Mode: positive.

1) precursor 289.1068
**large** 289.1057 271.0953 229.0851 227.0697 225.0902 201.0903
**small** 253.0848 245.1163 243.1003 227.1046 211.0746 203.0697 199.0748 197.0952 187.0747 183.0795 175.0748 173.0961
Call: Composition C16H17O5+; not identified further. (p = 1.00). RT = 1813 s.
Peak assignments: m/z 289.1057 precursor; m/z 271.0953 C16H15O4+ (loss of H2O); m/z 253.0848 C16H13O3+ (loss of 2 H2O); m/z 245.1163 C15H17O3+ (loss of CO2); m/z 243.1003 C15H15O3+ (loss of CH2O2); m/z 229.0851 C14H13O3+ (loss of C2H4O2); m/z 227.0697 C14H11O3+ (loss of C2H6O2); m/z 225.0902 C15H13O2+ (loss of CH2O2 + H2O); m/z 211.0746 C14H11O2+ (loss of C2H6O3); m/z 203.0697 C12H11O3+ (loss of C4H6O2); m/z 201.0903 C13H13O2+ (loss of C3H4O3); m/z 199.0748 C13H11O2+ (loss of C3H6O3); m/z 197.0952 C14H13O+ (loss of C2H4O4); m/z 187.0747 C12H11O2+; m/z 183.0795 C13H11O+; m/z 175.0748 C11H11O2+; m/z 173.0961 C12H13O+

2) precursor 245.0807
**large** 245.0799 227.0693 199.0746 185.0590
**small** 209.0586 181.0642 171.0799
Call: Composition C14H13O4+; not identified further. (p = 1.00). RT = 1813 s.
Peak assignments: m/z 245.0799 precursor; m/z 227.0693 C14H11O3+ (loss of H2O); m/z 209.0586 C14H9O2+ (loss of 2 H2O); m/z 199.0746 C13H11O2+ (loss of CH2O2); m/z 185.0590 C12H9O2+ (loss of C2H4O2); m/z 181.0642 C13H9O+ (loss of CH2O2 + H2O); m/z 171.0799 C12H11O+ (loss of C2H2O3)

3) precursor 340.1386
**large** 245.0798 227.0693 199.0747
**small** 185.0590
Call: Likely formula C16H18O7 ([M+NH4]+, ion C16H22NO7+). (p = 0.99). RT = 1813 s.
Peak assignments: m/z 245.0798 C14H13O4+ (loss of C2H9NO3); m/z 227.0693 C14H11O3+; m/z 199.0747 C13H11O2+; m/z 185.0590 C12H9O2+

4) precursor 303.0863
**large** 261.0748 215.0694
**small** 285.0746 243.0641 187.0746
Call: Composition C16H15O6+; not identified further. (p = 1.00). RT = 1814 s.
Peak assignments: m/z 285.0746 C16H13O5+ (loss of H2O); m/z 261.0748 C14H13O5+ (loss of C2H2O); m/z 243.0641 C14H11O4+ (loss of C2H4O2); m/z 215.0694 C13H11O3+ (loss of C3H4O3); m/z 187.0746 C12H11O2+

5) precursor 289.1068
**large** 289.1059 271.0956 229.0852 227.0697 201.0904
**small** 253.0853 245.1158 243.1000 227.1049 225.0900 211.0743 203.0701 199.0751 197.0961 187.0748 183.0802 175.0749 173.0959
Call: Composition C16H17O5+; not identified further. (p = 1.00). RT = 1814 s.
Peak assignments: m/z 289.1059 precursor; m/z 271.0956 C16H15O4+ (loss of H2O); m/z 253.0853 C16H13O3+ (loss of 2 H2O); m/z 245.1158 C15H17O3+ (loss of CO2); m/z 243.1000 C15H15O3+ (loss of CH2O2); m/z 229.0852 C14H13O3+ (loss of C2H4O2); m/z 227.0697 C14H11O3+ (loss of C2H6O2); m/z 225.0900 C15H13O2+ (loss of CH2O2 + H2O); m/z 211.0743 C14H11O2+ (loss of C2H6O3); m/z 203.0701 C12H11O3+ (loss of C4H6O2); m/z 201.0904 C13H13O2+ (loss of C3H4O3); m/z 199.0751 C13H11O2+ (loss of C3H6O3); m/z 197.0961 C14H13O+ (loss of C2H4O4); m/z 187.0748 C12H11O2+; m/z 183.0802 C13H11O+; m/z 175.0749 C11H11O2+; m/z 173.0959 C12H13O+

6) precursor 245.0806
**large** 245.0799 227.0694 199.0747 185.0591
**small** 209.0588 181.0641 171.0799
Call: Composition C14H13O4+; not identified further. (p = 1.00). RT = 1814 s.
Peak assignments: m/z 245.0799 precursor; m/z 227.0694 C14H11O3+ (loss of H2O); m/z 209.0588 C14H9O2+ (loss of 2 H2O); m/z 199.0747 C13H11O2+ (loss of CH2O2); m/z 185.0591 C12H9O2+ (loss of C2H4O2); m/z 181.0641 C13H9O+ (loss of CH2O2 + H2O); m/z 171.0799 C12H11O+ (loss of C2H2O3)

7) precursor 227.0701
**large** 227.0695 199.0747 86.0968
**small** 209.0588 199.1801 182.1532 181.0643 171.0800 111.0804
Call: Formula only (level 4): ion C14H11O3+; adduct uncertain. May be an in-source fragment of scan 1. RT = 1814 s.
Peak assignments: m/z 227.0695 precursor; m/z 209.0588 C14H9O2+ (loss of H2O); m/z 199.0747 C13H11O2+ (loss of CO); m/z 181.0643 C13H9O+ (loss of CH2O2); m/z 171.0800 C12H11O+ (loss of C2O2)

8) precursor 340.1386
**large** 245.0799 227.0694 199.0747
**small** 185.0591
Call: Likely formula C16H18O7 ([M+NH4]+, ion C16H22NO7+). (p = 0.99). RT = 1814 s.
Peak assignments: m/z 245.0799 C14H13O4+ (loss of C2H9NO3); m/z 227.0694 C14H11O3+; m/z 199.0747 C13H11O2+; m/z 185.0591 C12H9O2+

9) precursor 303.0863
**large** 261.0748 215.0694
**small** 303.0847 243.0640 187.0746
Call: Composition C16H15O6+; not identified further. (p = 1.00). RT = 1815 s.
Peak assignments: m/z 303.0847 precursor; m/z 261.0748 C14H13O5+ (loss of C2H2O); m/z 243.0640 C14H11O4+ (loss of C2H4O2); m/z 215.0694 C13H11O3+ (loss of C3H4O3); m/z 187.0746 C12H11O2+

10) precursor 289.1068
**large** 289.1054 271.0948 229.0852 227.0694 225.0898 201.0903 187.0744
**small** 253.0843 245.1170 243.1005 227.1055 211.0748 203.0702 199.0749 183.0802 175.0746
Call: Composition C16H17O5+; not identified further. (p = 1.00). RT = 1815 s.
Chance of each structure for C16H16O5 [M+H]+: 5-Deoxodihydrokalafungin, CC1OC(CC(=O)O)CC2=C1C(=O)c1c(O)cccc1C2 (18%); other (82%)
Peak assignments: m/z 289.1054 precursor; m/z 271.0948 C16H15O4+ (loss of H2O); m/z 253.0843 C16H13O3+ (loss of 2 H2O); m/z 245.1170 C15H17O3+ (loss of CO2); m/z 243.1005 C15H15O3+ (loss of CH2O2); m/z 229.0852 C14H13O3+ (loss of C2H4O2); m/z 227.1055 C15H15O2+ (loss of CH2O3); m/z 227.0694 C14H11O3+ (loss of C2H6O2); m/z 225.0898 C15H13O2+ (loss of CH2O2 + H2O); m/z 211.0748 C14H11O2+ (loss of C2H6O3); m/z 203.0702 C12H11O3+ (loss of C4H6O2); m/z 201.0903 C13H13O2+ (loss of C3H4O3); m/z 199.0749 C13H11O2+ (loss of C3H6O3); m/z 187.0744 C12H11O2+; m/z 183.0802 C13H11O+; m/z 175.0746 C11H11O2+

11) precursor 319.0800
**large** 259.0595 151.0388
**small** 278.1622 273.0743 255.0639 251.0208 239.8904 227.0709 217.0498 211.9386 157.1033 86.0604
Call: Likely formula C16H14O7 ([M+H]+, ion C16H15O7+). (p = 0.93). RT = 1815 s.
Chance of each structure for C16H14O7 [M+H]+: COC(=O)C1c2c(oc3cc(CO)cc(O)c3c2=O)C=CC1O (37%); conioxepinol A, COC(=O)C1c2c(oc3cc(C)cc(O)c3c2=O)OC=CC1O (11%); other (52%)
Peak assignments: m/z 273.0743 C15H13O5+ (loss of CH2O2); m/z 259.0595 C14H11O5+ (loss of C2H4O2); m/z 255.0639 C15H11O4+ (loss of CH2O2 + H2O); m/z 227.0709 C14H11O3+ (loss of C2H4O4); m/z 217.0498 C12H9O4+; m/z 151.0388 C8H7O3+

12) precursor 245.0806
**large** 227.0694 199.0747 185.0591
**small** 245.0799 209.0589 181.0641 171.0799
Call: Composition C14H13O4+; not identified further. (p = 1.00). RT = 1815 s.
Peak assignments: m/z 245.0799 precursor; m/z 227.0694 C14H11O3+ (loss of H2O); m/z 209.0589 C14H9O2+ (loss of 2 H2O); m/z 199.0747 C13H11O2+ (loss of CH2O2); m/z 185.0591 C12H9O2+ (loss of C2H4O2); m/z 181.0641 C13H9O+ (loss of CH2O2 + H2O); m/z 171.0799 C12H11O+ (loss of C2H2O3)

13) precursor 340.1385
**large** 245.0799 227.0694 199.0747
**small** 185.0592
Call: Likely formula C16H18O7 ([M+NH4]+, ion C16H22NO7+). (p = 0.99). RT = 1816 s.
Peak assignments: m/z 245.0799 C14H13O4+ (loss of C2H9NO3); m/z 227.0694 C14H11O3+; m/z 199.0747 C13H11O2+; m/z 185.0592 C12H9O2+

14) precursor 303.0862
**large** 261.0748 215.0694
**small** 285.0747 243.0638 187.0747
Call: Composition C16H15O6+; not identified further. (p = 1.00). RT = 1816 s.
Peak assignments: m/z 285.0747 C16H13O5+ (loss of H2O); m/z 261.0748 C14H13O5+ (loss of C2H2O); m/z 243.0638 C14H11O4+ (loss of C2H4O2); m/z 215.0694 C13H11O3+ (loss of C3H4O3); m/z 187.0747 C12H11O2+

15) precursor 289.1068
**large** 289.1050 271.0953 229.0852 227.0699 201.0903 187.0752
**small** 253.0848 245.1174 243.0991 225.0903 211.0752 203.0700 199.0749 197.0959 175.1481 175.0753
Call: Composition C16H17O5+; not identified further. (p = 1.00). RT = 1816 s.
Chance of each structure for C16H16O5 [M+H]+: 5-Deoxodihydrokalafungin, CC1OC(CC(=O)O)CC2=C1C(=O)c1c(O)cccc1C2 (18%); other (82%)
Peak assignments: m/z 289.1050 precursor; m/z 271.0953 C16H15O4+ (loss of H2O); m/z 253.0848 C16H13O3+ (loss of 2 H2O); m/z 245.1174 C15H17O3+ (loss of CO2); m/z 229.0852 C14H13O3+ (loss of C2H4O2); m/z 227.0699 C14H11O3+ (loss of C2H6O2); m/z 225.0903 C15H13O2+ (loss of CH2O2 + H2O); m/z 211.0752 C14H11O2+ (loss of C2H6O3); m/z 203.0700 C12H11O3+ (loss of C4H6O2); m/z 201.0903 C13H13O2+ (loss of C3H4O3); m/z 199.0749 C13H11O2+ (loss of C3H6O3); m/z 197.0959 C14H13O+ (loss of C2H4O4); m/z 187.0752 C12H11O2+; m/z 175.0753 C11H11O2+

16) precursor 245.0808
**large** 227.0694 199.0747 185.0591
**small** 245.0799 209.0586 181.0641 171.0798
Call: Composition C14H13O4+; not identified further. (p = 1.00). RT = 1817 s.
Peak assignments: m/z 245.0799 precursor; m/z 227.0694 C14H11O3+ (loss of H2O); m/z 209.0586 C14H9O2+ (loss of 2 H2O); m/z 199.0747 C13H11O2+ (loss of CH2O2); m/z 185.0591 C12H9O2+ (loss of C2H4O2); m/z 181.0641 C13H9O+ (loss of CH2O2 + H2O); m/z 171.0798 C12H11O+ (loss of C2H2O3)

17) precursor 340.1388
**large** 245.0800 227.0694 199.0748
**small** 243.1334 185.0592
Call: Likely formula C16H18O7 ([M+NH4]+, ion C16H22NO7+). (p = 0.99). RT = 1817 s.
Peak assignments: m/z 245.0800 C14H13O4+ (loss of C2H9NO3); m/z 227.0694 C14H11O3+; m/z 199.0748 C13H11O2+; m/z 185.0592 C12H9O2+

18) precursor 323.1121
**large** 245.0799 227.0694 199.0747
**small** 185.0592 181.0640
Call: Likely formula C16H18O7 ([M+H]+, ion C16H19O7+). (p = 0.87). RT = 1817 s.
Chance of each structure for C16H18O7 [M+H]+: CC(=O)OC(CC(=O)O)CC1CC(=O)c2c(O)cccc2C1O (in silico) (12%); other (88%)
Peak assignments: m/z 245.0799 C14H13O4+ (loss of C2H6O3); m/z 227.0694 C14H11O3+ (loss of C2H8O4); m/z 199.0747 C13H11O2+; m/z 185.0592 C12H9O2+; m/z 181.0640 C13H9O+

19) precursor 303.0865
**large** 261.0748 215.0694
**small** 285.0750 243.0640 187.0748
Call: Composition C16H15O6+; not identified further. (p = 1.00). RT = 1817 s.
Peak assignments: m/z 285.0750 C16H13O5+ (loss of H2O); m/z 261.0748 C14H13O5+ (loss of C2H2O); m/z 243.0640 C14H11O4+ (loss of C2H4O2); m/z 215.0694 C13H11O3+ (loss of C3H4O3); m/z 187.0748 C12H11O2+

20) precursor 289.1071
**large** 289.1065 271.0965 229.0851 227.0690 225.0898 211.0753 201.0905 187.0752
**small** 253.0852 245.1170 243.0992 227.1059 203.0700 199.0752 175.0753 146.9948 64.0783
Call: Composition C16H17O5+; not identified further. (p = 1.00). RT = 1818 s.
Chance of each structure for C16H16O5 [M+H]+: 5-Deoxodihydrokalafungin, CC1OC(CC(=O)O)CC2=C1C(=O)c1c(O)cccc1C2 (18%); other (82%)
Peak assignments: m/z 289.1065 precursor; m/z 271.0965 C16H15O4+ (loss of H2O); m/z 253.0852 C16H13O3+ (loss of 2 H2O); m/z 245.1170 C15H17O3+ (loss of CO2); m/z 229.0851 C14H13O3+ (loss of C2H4O2); m/z 227.1059 C15H15O2+ (loss of CH2O3); m/z 227.0690 C14H11O3+ (loss of C2H6O2); m/z 225.0898 C15H13O2+ (loss of CH2O2 + H2O); m/z 211.0753 C14H11O2+ (loss of C2H6O3); m/z 203.0700 C12H11O3+ (loss of C4H6O2); m/z 201.0905 C13H13O2+ (loss of C3H4O3); m/z 199.0752 C13H11O2+ (loss of C3H6O3); m/z 187.0752 C12H11O2+; m/z 175.0753 C11H11O2+

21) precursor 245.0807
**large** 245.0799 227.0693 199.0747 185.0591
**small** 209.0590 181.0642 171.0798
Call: Composition C14H13O4+; not identified further. (p = 1.00). RT = 1818 s.
Peak assignments: m/z 245.0799 precursor; m/z 227.0693 C14H11O3+ (loss of H2O); m/z 209.0590 C14H9O2+ (loss of 2 H2O); m/z 199.0747 C13H11O2+ (loss of CH2O2); m/z 185.0591 C12H9O2+ (loss of C2H4O2); m/z 181.0642 C13H9O+ (loss of CH2O2 + H2O); m/z 171.0798 C12H11O+ (loss of C2H2O3)

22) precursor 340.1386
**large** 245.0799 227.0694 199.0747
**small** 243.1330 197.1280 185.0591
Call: Likely formula C16H18O7 ([M+NH4]+, ion C16H22NO7+). (p = 0.99). RT = 1818 s.
Peak assignments: m/z 245.0799 C14H13O4+ (loss of C2H9NO3); m/z 227.0694 C14H11O3+; m/z 199.0747 C13H11O2+; m/z 185.0591 C12H9O2+

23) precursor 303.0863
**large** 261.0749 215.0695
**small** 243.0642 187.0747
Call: Composition C16H15O6+; not identified further. (p = 1.00). RT = 1819 s.
Peak assignments: m/z 261.0749 C14H13O5+ (loss of C2H2O); m/z 243.0642 C14H11O4+ (loss of C2H4O2); m/z 215.0695 C13H11O3+ (loss of C3H4O3); m/z 187.0747 C12H11O2+

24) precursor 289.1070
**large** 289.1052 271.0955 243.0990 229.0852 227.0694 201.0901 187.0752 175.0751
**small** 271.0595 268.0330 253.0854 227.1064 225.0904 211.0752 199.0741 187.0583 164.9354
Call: Composition C16H17O5+; not identified further. (p = 1.00). RT = 1819 s.
Chance of each structure for C16H16O5 [M+H]+: 5-Deoxodihydrokalafungin, CC1OC(CC(=O)O)CC2=C1C(=O)c1c(O)cccc1C2 (18%); other (82%)
Peak assignments: m/z 289.1052 precursor; m/z 271.0955 C16H15O4+ (loss of H2O); m/z 253.0854 C16H13O3+ (loss of 2 H2O); m/z 229.0852 C14H13O3+ (loss of C2H4O2); m/z 227.1064 C15H15O2+ (loss of CH2O3); m/z 227.0694 C14H11O3+ (loss of C2H6O2); m/z 225.0904 C15H13O2+ (loss of CH2O2 + H2O); m/z 211.0752 C14H11O2+ (loss of C2H6O3); m/z 201.0901 C13H13O2+ (loss of C3H4O3); m/z 199.0741 C13H11O2+ (loss of C3H6O3); m/z 187.0752 C12H11O2+; m/z 175.0751 C11H11O2+

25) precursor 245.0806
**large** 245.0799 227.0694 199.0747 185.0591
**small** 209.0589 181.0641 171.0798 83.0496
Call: Composition C14H13O4+; not identified further. (p = 1.00). RT = 1819 s.
Peak assignments: m/z 245.0799 precursor; m/z 227.0694 C14H11O3+ (loss of H2O); m/z 209.0589 C14H9O2+ (loss of 2 H2O); m/z 199.0747 C13H11O2+ (loss of CH2O2); m/z 185.0591 C12H9O2+ (loss of C2H4O2); m/z 181.0641 C13H9O+ (loss of CH2O2 + H2O); m/z 171.0798 C12H11O+ (loss of C2H2O3); m/z 83.0496 C5H7O+

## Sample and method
Sample origin: Streptomyces coelicolor
MS platform: Diones UltiMate 3000
Preparation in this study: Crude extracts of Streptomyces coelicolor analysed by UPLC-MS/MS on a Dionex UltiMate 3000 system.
Study: Streptomyces data August 2019
